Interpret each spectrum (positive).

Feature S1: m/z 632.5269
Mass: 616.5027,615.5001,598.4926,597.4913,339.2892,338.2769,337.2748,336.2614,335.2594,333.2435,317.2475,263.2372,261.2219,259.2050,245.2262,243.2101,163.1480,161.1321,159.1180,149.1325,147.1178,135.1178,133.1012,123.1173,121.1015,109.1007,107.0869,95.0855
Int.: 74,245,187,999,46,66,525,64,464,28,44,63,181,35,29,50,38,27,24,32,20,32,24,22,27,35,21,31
ann: -,C39H67O5+,-,-,C21H39O3+,-,C21H37O3+,-,C21H35O3+,-,C21H33O2+,C18H31O+,C18H29O+,-,-,C18H27+,-,-,-,-,-,-,-,-,-,-,-,-
Annotation: Head-group and chain ions give diacylglycerol: DG 18:2_18:3, C39H66O5, [M+NH4]+. Retention time: 18.2 min.

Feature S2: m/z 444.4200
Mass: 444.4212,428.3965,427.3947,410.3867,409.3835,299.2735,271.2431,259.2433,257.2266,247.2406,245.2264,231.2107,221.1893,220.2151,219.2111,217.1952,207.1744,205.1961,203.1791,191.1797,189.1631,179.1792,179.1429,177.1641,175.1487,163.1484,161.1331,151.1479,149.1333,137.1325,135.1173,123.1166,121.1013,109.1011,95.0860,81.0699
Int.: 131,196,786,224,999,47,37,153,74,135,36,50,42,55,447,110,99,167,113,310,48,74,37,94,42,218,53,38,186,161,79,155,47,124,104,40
ann: precursor,-,C30H51O+,-,C30H49+,C22H35+,-,-,C19H29+,-,-,C17H27+,C15H25O+,-,C16H27+,C16H25+,C14H23O+,-,-,C14H23+,C14H21+,C13H23+,-,C13H21+,-,-,-,-,-,C10H17+,-,-,-,C8H13+,C7H11+,-
Annotation: C30H54NO+; most likely C30H50O as [M+NH4]+. No structure assigned. Confidence 0.74. Retention time: 18.2 min.
Possible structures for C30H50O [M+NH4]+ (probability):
  beta-amyrin, CC1(C)CCC2(C)CCC3(C)C(=CCC4C5(C)CCC(O)C(C)(C)C5CCC43C)C2C1 22%
  CC(C)C1=C2CCC3(C)C(CCC4C5(C)CCC(O)C(C)(C)C5CCC43C)C2(C)CC1 4%
  none of these 74%

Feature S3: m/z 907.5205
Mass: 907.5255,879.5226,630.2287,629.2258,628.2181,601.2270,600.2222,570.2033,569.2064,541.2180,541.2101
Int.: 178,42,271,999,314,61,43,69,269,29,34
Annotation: Not annotated. Retention time: 18.3 min.

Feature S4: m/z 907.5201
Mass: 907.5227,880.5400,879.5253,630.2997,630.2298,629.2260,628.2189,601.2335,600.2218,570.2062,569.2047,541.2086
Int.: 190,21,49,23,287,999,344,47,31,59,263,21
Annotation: Unassigned. Retention time: 18.3 min.

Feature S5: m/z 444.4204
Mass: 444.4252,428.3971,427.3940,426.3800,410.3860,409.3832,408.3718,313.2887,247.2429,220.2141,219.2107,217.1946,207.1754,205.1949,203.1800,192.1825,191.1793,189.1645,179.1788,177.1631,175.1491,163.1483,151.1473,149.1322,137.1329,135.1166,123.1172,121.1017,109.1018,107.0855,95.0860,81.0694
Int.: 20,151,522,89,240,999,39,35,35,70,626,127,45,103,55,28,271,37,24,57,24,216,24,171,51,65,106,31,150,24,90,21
ann: precursor,-,C30H51O+,-,-,C30H49+,-,-,-,-,C16H27+,C16H25+,-,C15H25+,-,-,C14H23+,-,-,C13H21+,-,-,-,-,C10H17+,-,-,-,C8H13+,-,C7H11+,-
Annotation: C30H54NO+; most likely C30H50O as [M+NH4]+. No structure assigned. Confidence 0.75. Retention time: 18.4 min.
Possible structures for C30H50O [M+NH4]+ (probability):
  beta-amyrin, CC1(C)CCC2(C)CCC3(C)C(=CCC4C5(C)CCC(O)C(C)(C)C5CCC43C)C2C1 22%
  CC(C)C1=C2CCC3(C)C(CCC4C5(C)CCC(O)C(C)(C)C5CCC43C)C2(C)CC1 4%
  none of these 74%

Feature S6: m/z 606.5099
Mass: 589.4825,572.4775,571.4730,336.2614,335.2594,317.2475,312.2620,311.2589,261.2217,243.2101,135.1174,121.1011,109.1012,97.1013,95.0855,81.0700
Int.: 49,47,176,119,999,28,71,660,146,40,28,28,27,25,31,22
ann: C37H65O5+,-,C37H63O4+,-,C21H35O3+,-,-,C19H35O3+,C18H29O+,C18H27+,-,-,-,-,-,-
Annotation: DG 16:1_18:3, C37H64O5, [M+NH4]+; diacylglycerol by its class-specific fragments. Retention time: 18.4 min.

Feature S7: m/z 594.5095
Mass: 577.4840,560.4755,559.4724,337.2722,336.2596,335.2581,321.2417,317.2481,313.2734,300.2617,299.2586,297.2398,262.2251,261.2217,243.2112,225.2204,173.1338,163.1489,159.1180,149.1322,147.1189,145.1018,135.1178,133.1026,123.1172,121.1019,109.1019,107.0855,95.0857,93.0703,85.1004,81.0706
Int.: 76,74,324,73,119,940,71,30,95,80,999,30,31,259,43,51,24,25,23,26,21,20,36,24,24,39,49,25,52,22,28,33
ann: C36H65O5+,-,C36H63O4+,C21H37O3+,-,C21H35O3+,C20H33O3+,-,C19H37O3+,-,C18H35O3+,-,-,C18H29O+,C18H27+,C15H29O+,-,-,-,-,-,-,-,-,-,-,C8H13+,-,C7H11+,-,-,-
Annotation: Level 3: DG 15:0_18:3 | C36H64O5 | [M+NH4]+. Chain lengths come from the fragments; sn-positions and double-bond positions are open. Retention time: 18.5 min.

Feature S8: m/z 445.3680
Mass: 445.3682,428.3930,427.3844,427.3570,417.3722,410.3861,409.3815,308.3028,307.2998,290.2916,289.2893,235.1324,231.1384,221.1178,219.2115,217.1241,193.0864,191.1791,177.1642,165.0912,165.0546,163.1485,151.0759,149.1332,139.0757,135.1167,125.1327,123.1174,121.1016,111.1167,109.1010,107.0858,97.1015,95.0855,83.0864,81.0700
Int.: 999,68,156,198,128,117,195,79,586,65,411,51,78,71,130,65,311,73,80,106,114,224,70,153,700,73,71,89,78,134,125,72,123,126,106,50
ann: precursor,-,-,C29H47O2+,C28H49O2+,-,-,-,C21H39O+,-,C21H37+,C14H19O3+,C15H19O2+,C13H17O3+,C16H27+,-,C11H13O3+,C14H23+,C13H21+,C10H13O2+,C9H9O3+,-,C9H11O2+,-,C8H11O2+,-,C9H17+,-,-,C8H15+,C8H13+,C8H11+,C7H13+,C7H11+,C6H11+,C6H9+
Annotation: Composition C29H49O3+; not identified further. Confidence 0.91. Retention time: 18.5 min.

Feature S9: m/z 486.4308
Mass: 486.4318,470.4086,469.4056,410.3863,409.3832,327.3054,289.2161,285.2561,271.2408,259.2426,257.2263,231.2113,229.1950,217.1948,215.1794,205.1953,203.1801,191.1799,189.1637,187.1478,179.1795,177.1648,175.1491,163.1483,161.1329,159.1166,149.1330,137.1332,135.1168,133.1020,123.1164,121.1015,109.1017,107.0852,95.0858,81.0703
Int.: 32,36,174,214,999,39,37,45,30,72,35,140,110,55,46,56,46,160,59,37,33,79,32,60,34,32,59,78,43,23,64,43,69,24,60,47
ann: precursor,-,C32H53O2+,-,C30H49+,-,-,-,-,C19H31+,-,C17H27+,C17H25+,C16H25+,C16H23+,C15H25+,-,C14H23+,C14H21+,-,-,-,-,-,-,-,-,C10H17+,-,-,-,-,C8H13+,-,C7H11+,C6H9+
Annotation: C32H56NO2+; most likely C32H52O2 as [M+NH4]+. No structure assigned. Class: Prenol lipids. Confidence 0.92. Retention time: 18.5 min.
Possible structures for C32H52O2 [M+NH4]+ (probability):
  lupeol acetate, C=C(C)C1CCC2(C)CCC3(C)C(CCC4C5(C)CCC(OC(C)=O)C(C)(C)C5CCC43C)C12 19%
  taraxasterol acetate, C=C1CCC2(C)CCC3(C)C(CCC4C5(C)CCC(OC(C)=O)C(C)(C)C5CCC43C)C2C1C 12%
  Germanicol acetate, CC(=O)OC1CCC2(C)C(CCC3(C)C2CCC2C4=CC(C)(C)CCC4(C)CCC23C)C1(C)C 9%
  none of these 60%

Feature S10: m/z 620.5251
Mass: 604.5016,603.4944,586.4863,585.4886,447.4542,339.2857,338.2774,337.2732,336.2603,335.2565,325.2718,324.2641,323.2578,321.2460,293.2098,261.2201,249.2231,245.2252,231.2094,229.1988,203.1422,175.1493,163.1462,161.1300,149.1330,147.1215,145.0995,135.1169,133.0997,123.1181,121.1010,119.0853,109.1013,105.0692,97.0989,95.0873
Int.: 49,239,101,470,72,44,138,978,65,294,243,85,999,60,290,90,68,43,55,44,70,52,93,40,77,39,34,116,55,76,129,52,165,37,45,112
ann: -,-,-,C38H65O4+,C31H59O+,-,-,C21H37O3+,-,C21H35O3+,-,-,C20H35O3+,-,C18H29O3+,C18H29O+,-,C18H29+,-,-,C14H19O+,-,-,-,-,-,-,-,-,-,-,C9H11+,C8H13+,-,-,-
Annotation: DG 17:2_18:2, C38H66O5, [M+NH4]+; diacylglycerol by its class-specific fragments. Retention time: 18.5 min.

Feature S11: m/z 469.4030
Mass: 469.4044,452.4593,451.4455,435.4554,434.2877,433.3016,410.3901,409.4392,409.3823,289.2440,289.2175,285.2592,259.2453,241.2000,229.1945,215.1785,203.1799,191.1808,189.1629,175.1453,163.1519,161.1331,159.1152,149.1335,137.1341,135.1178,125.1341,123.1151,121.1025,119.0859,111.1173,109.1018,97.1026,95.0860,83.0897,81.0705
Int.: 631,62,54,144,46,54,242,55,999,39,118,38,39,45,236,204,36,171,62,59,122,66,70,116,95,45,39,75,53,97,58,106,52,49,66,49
ann: precursor,-,-,-,-,-,C30H50+•,-,C30H49+,-,-,-,-,-,C17H25+,C16H23+,-,-,C14H21+,-,-,-,-,-,-,-,-,-,-,C9H11+,C8H15+,C8H13+,-,C7H11+,-,C6H9+
Annotation: Composition C32H53O2+; not identified further. Confidence 0.99. Retention time: 18.5 min.

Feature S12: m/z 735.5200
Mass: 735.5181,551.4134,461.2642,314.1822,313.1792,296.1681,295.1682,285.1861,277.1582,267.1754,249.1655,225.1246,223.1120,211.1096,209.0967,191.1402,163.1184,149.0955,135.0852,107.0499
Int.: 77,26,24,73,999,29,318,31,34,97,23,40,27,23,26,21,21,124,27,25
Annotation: Unknown. Retention time: 18.6 min.

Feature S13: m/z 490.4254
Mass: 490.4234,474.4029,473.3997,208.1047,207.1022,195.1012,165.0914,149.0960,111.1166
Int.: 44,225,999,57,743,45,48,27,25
ann: precursor,-,C31H53O3+,-,C12H15O3+,C11H15O3+,C10H13O2+,-,-
Annotation: Composition C31H56NO3+; not identified further. Class: Prenol lipids. Confidence 1.00. Retention time: 18.7 min.

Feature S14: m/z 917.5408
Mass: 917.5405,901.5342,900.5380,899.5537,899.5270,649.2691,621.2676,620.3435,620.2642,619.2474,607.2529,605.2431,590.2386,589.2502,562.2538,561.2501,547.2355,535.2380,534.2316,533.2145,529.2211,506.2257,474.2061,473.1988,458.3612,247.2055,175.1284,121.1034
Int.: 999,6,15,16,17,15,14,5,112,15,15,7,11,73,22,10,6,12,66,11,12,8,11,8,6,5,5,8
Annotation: Not annotated. Retention time: 18.7 min.

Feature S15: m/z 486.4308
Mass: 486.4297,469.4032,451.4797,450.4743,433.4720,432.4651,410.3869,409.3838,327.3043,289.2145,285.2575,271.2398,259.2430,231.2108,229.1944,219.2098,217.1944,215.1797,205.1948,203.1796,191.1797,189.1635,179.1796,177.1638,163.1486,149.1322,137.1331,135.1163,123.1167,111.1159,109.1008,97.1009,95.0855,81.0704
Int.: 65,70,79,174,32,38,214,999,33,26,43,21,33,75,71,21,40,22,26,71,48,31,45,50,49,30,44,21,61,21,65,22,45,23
ann: precursor,C32H53O2+,-,-,-,-,-,C30H49+,-,-,C21H33+,-,-,C17H27+,C17H25+,-,C16H25+,-,-,-,C14H23+,-,C13H23+,C13H21+,-,-,C10H17+,-,-,-,C8H13+,-,C7H11+,-
Annotation: C32H56NO2+; most likely C32H52O2 as [M+NH4]+. No structure assigned. Class: Prenol lipids. Confidence 0.91. Retention time: 18.8 min.
Possible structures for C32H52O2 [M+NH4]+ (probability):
  lupeol acetate, C=C(C)C1CCC2(C)CCC3(C)C(CCC4C5(C)CCC(OC(C)=O)C(C)(C)C5CCC43C)C12 18%
  taraxasterol acetate, C=C1CCC2(C)CCC3(C)C(CCC4C5(C)CCC(OC(C)=O)C(C)(C)C5CCC43C)C2C1C 12%
  Germanicol acetate, CC(=O)OC1CCC2(C)C(CCC3(C)C2CCC2C4=CC(C)(C)CCC4(C)CCC23C)C1(C)C 9%
  none of these 61%

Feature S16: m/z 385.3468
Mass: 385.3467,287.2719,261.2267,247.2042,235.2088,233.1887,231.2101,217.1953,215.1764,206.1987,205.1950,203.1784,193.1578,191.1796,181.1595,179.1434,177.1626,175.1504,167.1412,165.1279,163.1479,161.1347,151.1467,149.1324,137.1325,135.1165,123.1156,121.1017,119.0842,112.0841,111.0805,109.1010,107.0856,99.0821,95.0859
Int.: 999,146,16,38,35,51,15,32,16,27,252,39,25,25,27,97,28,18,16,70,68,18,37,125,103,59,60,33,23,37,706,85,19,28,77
ann: precursor,C21H35+,-,-,-,-,-,C16H25+,-,-,C15H25+,-,-,-,-,C12H19O+,-,-,-,C11H17O+,-,-,-,-,C10H17+,-,-,-,-,-,C7H11O+,C8H13+,-,-,C7H11+
Annotation: Best ion formula, uncertain: C27H45O+. Confidence 0.75. Retention time: 18.8 min.

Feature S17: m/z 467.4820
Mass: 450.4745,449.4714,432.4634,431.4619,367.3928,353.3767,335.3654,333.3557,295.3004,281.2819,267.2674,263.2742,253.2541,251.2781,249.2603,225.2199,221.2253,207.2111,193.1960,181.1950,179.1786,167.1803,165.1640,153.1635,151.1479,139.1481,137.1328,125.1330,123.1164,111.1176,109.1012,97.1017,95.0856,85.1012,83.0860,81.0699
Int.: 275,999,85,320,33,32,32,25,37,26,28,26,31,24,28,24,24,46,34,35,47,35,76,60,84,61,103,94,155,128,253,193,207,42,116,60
ann: -,C31H61O+,-,C31H59+,-,-,-,-,-,-,-,-,-,-,-,-,-,C15H27+,-,-,C13H23+,-,C12H21+,C11H21+,C11H19+,C10H19+,C10H17+,C9H17+,-,C8H15+,C8H13+,C7H13+,C7H11+,C6H13+,C6H11+,C6H9+
Annotation: C31H63O2+; most likely C31H62O2 as [M+H]+. No structure assigned. Class: Fatty Acyls. Confidence 0.93. Retention time: 18.9 min.

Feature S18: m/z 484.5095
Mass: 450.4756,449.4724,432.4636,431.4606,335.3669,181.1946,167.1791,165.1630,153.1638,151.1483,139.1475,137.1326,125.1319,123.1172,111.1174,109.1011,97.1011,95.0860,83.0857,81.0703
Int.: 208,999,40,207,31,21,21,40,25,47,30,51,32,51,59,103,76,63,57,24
ann: -,C31H61O+,-,C31H59+,-,-,-,C12H21+,-,C11H19+,-,C10H17+,-,-,C8H15+,C8H13+,C7H13+,C7H11+,C6H11+,-
Annotation: C31H66NO2+; most likely C31H62O2 as [M+NH4]+. No structure assigned. Class: Fatty Acyls. Confidence 0.96. Retention time: 18.9 min.

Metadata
Source given for the study: eudicotyledons
Instrument: Maxis II q-TOF
Preparation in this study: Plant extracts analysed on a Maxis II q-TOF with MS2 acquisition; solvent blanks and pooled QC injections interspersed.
Data set: Various plant parts
